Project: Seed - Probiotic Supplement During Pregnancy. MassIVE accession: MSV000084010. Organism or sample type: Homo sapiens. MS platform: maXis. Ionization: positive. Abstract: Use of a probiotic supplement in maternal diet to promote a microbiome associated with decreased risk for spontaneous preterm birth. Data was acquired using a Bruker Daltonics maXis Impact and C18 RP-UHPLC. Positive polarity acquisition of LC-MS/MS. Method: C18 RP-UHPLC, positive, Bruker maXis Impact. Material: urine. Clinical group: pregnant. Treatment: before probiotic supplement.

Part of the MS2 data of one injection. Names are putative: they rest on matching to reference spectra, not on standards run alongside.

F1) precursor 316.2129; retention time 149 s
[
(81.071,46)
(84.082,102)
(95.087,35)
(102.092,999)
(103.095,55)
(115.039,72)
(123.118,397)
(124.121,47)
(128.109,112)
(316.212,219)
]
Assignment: Likely formula C16H29NO5 ([M+H]+, ion C16H30NO5+). (p = 0.90).
Annotated peaks: m/z 316.212 C16H30NO5+ (precursor); m/z 123.118 C9H15+; m/z 115.039 C5H7O3+; m/z 102.092 C5H12NO+; m/z 84.082 C5H10N+
Ranked candidates for C16H29NO5 [M+H]+: COC(=O)CCC(=O)OCCN1C(C)(C)CC(O)CC1(C)C: 11%; CC1(C)CC(OC(=O)CCCC(=O)O)CC(C)(C)N1CCO (in silico): 3%; COC(=O)CCC(=O)OC1CC(C)(C)N(CCO)C(C)(C)C1 (in silico): 3%; not listed: 83%

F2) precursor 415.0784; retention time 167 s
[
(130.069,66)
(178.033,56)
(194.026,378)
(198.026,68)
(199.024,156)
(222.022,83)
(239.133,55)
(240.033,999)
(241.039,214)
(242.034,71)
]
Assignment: Unknown.

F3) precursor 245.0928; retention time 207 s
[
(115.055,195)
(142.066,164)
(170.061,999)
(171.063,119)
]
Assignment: Likely formula C13H12N2O3 ([M+H]+, ion C13H13N2O3+). (p = 1.00).
Annotated peaks: m/z 170.061 C11H8NO+ (C2H5NO2 lost); m/z 142.066 C10H8N+; m/z 115.055 C9H7+
Ranked candidates for C13H12N2O3 [M+H]+: Indolyl-3-acryloylglycine, O=C(O)CNC(=O)C=Cc1c[nH]c2ccccc12: 30%; 2-[3-(1H-indol-2-yl)prop-2-enoylamino]acetic acid, O=C(O)CNC(=O)C=Cc1cc2ccccc2[nH]1: 18%; not listed: 52%

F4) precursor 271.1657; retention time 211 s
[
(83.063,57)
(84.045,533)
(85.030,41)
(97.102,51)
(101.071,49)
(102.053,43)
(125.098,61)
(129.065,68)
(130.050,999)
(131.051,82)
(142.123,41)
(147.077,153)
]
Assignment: Likely formula C13H22N2O4 ([M+H]+, ion C13H23N2O4+). (p = 0.94).
Annotated peaks: m/z 147.077 C5H11N2O3+; m/z 142.123 C8H16NO+; m/z 130.050 C5H8NO3+; m/z 101.071 C4H9N2O+; m/z 97.102 C7H13+; m/z 85.030 C4H5O2+; m/z 84.045 C4H6NO+

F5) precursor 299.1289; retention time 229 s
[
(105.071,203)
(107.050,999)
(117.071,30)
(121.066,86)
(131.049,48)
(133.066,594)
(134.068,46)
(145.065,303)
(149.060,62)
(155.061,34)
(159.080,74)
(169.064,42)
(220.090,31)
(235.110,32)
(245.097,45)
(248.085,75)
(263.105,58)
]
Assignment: [M+H]+ of C18H18O4. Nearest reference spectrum Enterolactone, O=C1OCC(Cc2cccc(O)c2)C1Cc1cccc(O)c1; the fit is partial, so an isomer is as likely.
Annotated peaks: m/z 245.097 C18H13O+ (3 H2O lost); m/z 159.080 C11H11O+; m/z 149.060 C9H9O2+; m/z 145.065 C10H9O+; m/z 133.066 C9H9O+; m/z 121.066 C8H9O+; m/z 107.050 C7H7O+; m/z 105.071 C8H9+

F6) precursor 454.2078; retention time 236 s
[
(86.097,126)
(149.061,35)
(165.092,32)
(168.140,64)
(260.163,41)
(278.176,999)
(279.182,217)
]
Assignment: Likely formula C22H31NO9 ([M+H]+, ion C22H32NO9+). (p = 0.98).
Annotated peaks: m/z 278.176 C16H24NO3+; m/z 168.140 C10H18NO+; m/z 86.097 C5H12N+
Ranked candidates for C22H31NO9 [M+H]+: O=C(O)C1OC(Oc2cc(CCCCC(=O)N3CCCCC3)ccc2O)C(O)C(O)C1O (in silico): 12%; O=C(O)C1OC(Oc2ccc(CCCCC(=O)N3CCCCC3)cc2O)C(O)C(O)C1O (in silico): 10%; not listed: 78%

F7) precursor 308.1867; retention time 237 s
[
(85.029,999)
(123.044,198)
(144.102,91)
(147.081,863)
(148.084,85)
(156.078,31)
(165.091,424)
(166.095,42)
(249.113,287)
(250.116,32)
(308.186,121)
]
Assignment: Composition C17H26NO4+; not identified further. (p = 1.00).
Annotated peaks: m/z 308.186 C17H26NO4+ (precursor); m/z 249.113 C14H17O4+ (C3H9N lost); m/z 165.091 C10H13O2+; m/z 147.081 C10H11O+; m/z 144.102 C7H14NO2+; m/z 123.044 C7H7O2+; m/z 85.029 C4H5O2+

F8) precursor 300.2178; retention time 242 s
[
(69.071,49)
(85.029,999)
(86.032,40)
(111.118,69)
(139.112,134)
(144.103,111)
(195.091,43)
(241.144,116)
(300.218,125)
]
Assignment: CAR 9:1, C16H29NO4, [M+H]+; acylcarnitine by its class-specific fragments. The chain is known only by its carbons and double bonds.
Annotated peaks: m/z 300.218 C16H30NO4+ (precursor); m/z 241.144 C13H21O4+ (C3H9N lost); m/z 144.103 C7H14NO2+; m/z 139.112 C9H15O+; m/z 111.118 C8H15+; m/z 85.029 C4H5O2+; m/z 69.071 C5H9+

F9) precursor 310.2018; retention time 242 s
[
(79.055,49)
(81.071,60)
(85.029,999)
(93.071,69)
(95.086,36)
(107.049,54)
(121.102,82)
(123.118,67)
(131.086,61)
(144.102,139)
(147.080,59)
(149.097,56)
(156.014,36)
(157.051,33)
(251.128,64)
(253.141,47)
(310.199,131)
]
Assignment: CAR 10:3, C17H27NO4, [M+H]+; acylcarnitine by its class-specific fragments. The chain is known only by its carbons and double bonds.
Annotated peaks: m/z 310.199 C17H28NO4+ (precursor); m/z 251.128 C14H19O4+ (C3H9N lost); m/z 149.097 C10H13O+; m/z 147.080 C10H11O+; m/z 144.102 C7H14NO2+; m/z 131.086 C10H11+; m/z 123.118 C9H15+; m/z 121.102 C9H13+; m/z 107.049 C7H7O+; m/z 93.071 C7H9+; m/z 85.029 C4H5O2+; m/z 81.071 C6H9+; m/z 79.055 C6H7+

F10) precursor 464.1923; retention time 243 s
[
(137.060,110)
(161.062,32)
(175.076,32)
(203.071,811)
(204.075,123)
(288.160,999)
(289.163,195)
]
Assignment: Likely formula C23H29NO9 ([M+H]+, ion C23H30NO9+). Class: Organooxygen compounds. (p = 0.97).
Annotated peaks: m/z 288.160 C17H22NO3+; m/z 203.071 C12H11O3+; m/z 137.060 C8H9O2+
Ranked candidates for C23H29NO9 [M+H]+: COc1cc(C=CC=CC(=O)N2CCCCC2)ccc1OC1OC(C(=O)O)C(O)C(O)C1O (in silico): 21%; COc1ccc(C=CC=CC(=O)N2CCCCC2)cc1OC1OC(C(=O)O)C(O)C(O)C1O (in silico): 3%; not listed: 76%

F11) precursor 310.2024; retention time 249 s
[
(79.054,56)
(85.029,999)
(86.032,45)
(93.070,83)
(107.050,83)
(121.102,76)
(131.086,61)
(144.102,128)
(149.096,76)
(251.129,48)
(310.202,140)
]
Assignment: Level 3: CAR 10:3 | C17H27NO4 | [M+H]+. The chain is known only by its carbons and double bonds.
Annotated peaks: m/z 310.202 C17H28NO4+ (precursor); m/z 251.129 C14H19O4+ (C3H9N lost); m/z 149.096 C10H13O+; m/z 144.102 C7H14NO2+; m/z 131.086 C10H11+; m/z 121.102 C9H13+; m/z 107.050 C7H7O+; m/z 93.070 C7H9+; m/z 85.029 C4H5O2+; m/z 79.054 C6H7+

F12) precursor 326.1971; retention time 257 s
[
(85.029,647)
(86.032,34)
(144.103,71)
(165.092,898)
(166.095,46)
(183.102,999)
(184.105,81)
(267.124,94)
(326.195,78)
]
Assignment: Lipid: CAR 10:3;O (C17H27NO5, [M+H]+). The places of the oxygens and of any double bond are not determined.
Annotated peaks: m/z 326.195 C17H28NO5+ (precursor); m/z 267.124 C14H19O5+ (C3H9N lost); m/z 183.102 C10H15O3+; m/z 165.092 C10H13O2+; m/z 144.103 C7H14NO2+; m/z 85.029 C4H5O2+
